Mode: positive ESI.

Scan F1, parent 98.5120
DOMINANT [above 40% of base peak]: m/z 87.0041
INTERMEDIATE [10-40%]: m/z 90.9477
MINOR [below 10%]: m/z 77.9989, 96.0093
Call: Unassigned. Elutes at 60 s.

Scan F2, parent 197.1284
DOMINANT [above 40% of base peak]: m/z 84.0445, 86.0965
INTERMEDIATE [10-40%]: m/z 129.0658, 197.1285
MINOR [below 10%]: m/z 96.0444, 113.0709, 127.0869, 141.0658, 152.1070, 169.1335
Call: Ion formula C10H17N2O2+; adduct and structure open. Elutes at 73 s.
Annotated peaks: 84.0445 = C4H6NO+ | 86.0965 = C5H12N+ | 113.0709 = C5H9N2O+ loss of C5H8O | 129.0658 = C5H9N2O2+ loss of C5H8 | 141.0658 = C6H9N2O2+ loss of C4H8 | 152.1070 = C9H14NO+ loss of CH3NO | 169.1335 = C9H17N2O+ loss of CO | 197.1285 = C10H17N2O2+ precursor

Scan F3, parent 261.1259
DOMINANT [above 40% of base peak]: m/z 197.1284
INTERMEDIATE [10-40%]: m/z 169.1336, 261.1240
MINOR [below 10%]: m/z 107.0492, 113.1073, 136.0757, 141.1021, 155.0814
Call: C11H21N2O3S+; most likely C11H20N2O3S as [M+H]+. No structure assigned. Elutes at 75 s.
Annotated peaks: 107.0492 = C7H7O+ | 136.0757 = C8H10NO+ | 141.1021 = C7H13N2O+ | 169.1336 = C9H17N2O+ loss of C2H4O2S | 197.1284 = C10H17N2O2+ loss of CH4OS | 261.1240 = C11H21N2O3S+ precursor

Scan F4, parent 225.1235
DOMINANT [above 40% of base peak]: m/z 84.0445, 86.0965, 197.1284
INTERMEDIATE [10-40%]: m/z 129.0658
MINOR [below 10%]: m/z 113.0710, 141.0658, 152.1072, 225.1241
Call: Ion formula C11H17N2O3+; adduct and structure open. Elutes at 73 s.
Possible structures (probability): Pyroglutamylleucine, CC(C)CC(NC(=O)C1CCC(=O)N1)C(=O)O as [M+H-H2O]+ 14% | CC(C)CC1NC(=O)C(CCC(=O)O)NC1=O as [M+H-H2O]+ 13% | CC(C)CC1NC(=O)C2CC(=O)CN2C1=O as [M+H]+ (in silico) 3% | other 70%
Annotated peaks: 84.0445 = C4H6NO+ | 86.0965 = C5H12N+ | 129.0658 = C5H9N2O2+ loss of C6H8O | 141.0658 = C6H9N2O2+ loss of C5H8O | 197.1284 = C10H17N2O2+ loss of CO | 225.1241 = C11H17N2O3+ precursor

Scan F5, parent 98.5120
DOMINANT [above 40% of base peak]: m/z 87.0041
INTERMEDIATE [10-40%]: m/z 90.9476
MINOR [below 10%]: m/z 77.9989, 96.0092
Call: No confident match or formula. Elutes at 67 s.

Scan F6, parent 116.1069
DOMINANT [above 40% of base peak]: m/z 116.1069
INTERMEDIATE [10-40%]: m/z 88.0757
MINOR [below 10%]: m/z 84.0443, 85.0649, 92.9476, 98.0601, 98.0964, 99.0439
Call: Ion formula C6H14NO+; adduct and structure open. Elutes at 66 s.
Annotated peaks: 85.0649 = C5H9O+ loss of CH5N | 88.0757 = C4H10NO+ loss of C2H4 | 98.0964 = C6H12N+ loss of H2O | 116.1069 = C6H14NO+ precursor

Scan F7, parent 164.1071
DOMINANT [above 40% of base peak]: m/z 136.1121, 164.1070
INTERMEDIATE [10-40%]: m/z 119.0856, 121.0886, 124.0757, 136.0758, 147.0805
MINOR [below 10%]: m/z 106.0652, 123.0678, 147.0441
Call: Ion formula C10H14NO+; adduct and structure open. Elutes at 71 s.
Annotated peaks: 106.0652 = C7H8N+ loss of C3H6O | 119.0856 = C9H11+ loss of CH3NO | 121.0886 = C8H11N+• | 123.0678 = C7H9NO+• | 124.0757 = C7H10NO+ loss of C3H4 | 136.0758 = C8H10NO+ loss of C2H4 | 136.1121 = C9H14N+ loss of CO | 147.0805 = C10H11O+ loss of NH3 | 164.1070 = C10H14NO+ precursor

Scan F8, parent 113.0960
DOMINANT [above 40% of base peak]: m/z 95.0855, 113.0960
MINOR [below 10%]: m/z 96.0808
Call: C7H13O+; most likely C7H12O as [M+H]+. No structure assigned. Elutes at 78 s.
Possible structures for C7H12O [M+H]+ (probability): 2-methylcyclohexanone, CC1CCCCC1=O 54% | 4-Heptenal, CCC=CCCC=O 5% | 5-Methyl-5-hexen-2-one, C=C(C)CCC(C)=O 5% | 5-Hepten-2-one, CC=CCCC(C)=O 5% | 4-methylcyclohexanone, CC1CCC(=O)CC1 4% | other 27%
Annotated peaks: 95.0855 = C7H11+ loss of H2O | 113.0960 = C7H13O+ precursor

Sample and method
Organism or sample type: Homo sapiens
Instrument: Q Exactive
Preparation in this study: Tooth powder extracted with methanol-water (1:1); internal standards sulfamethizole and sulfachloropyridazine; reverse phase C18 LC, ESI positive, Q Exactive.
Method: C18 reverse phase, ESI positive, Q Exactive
Material: tooth powder
Extract: methanol-water (1:1)
Clinical group: no disease reported
Dataset: phase2 1000 teeth
Tags: Teeth, Stains
Accession: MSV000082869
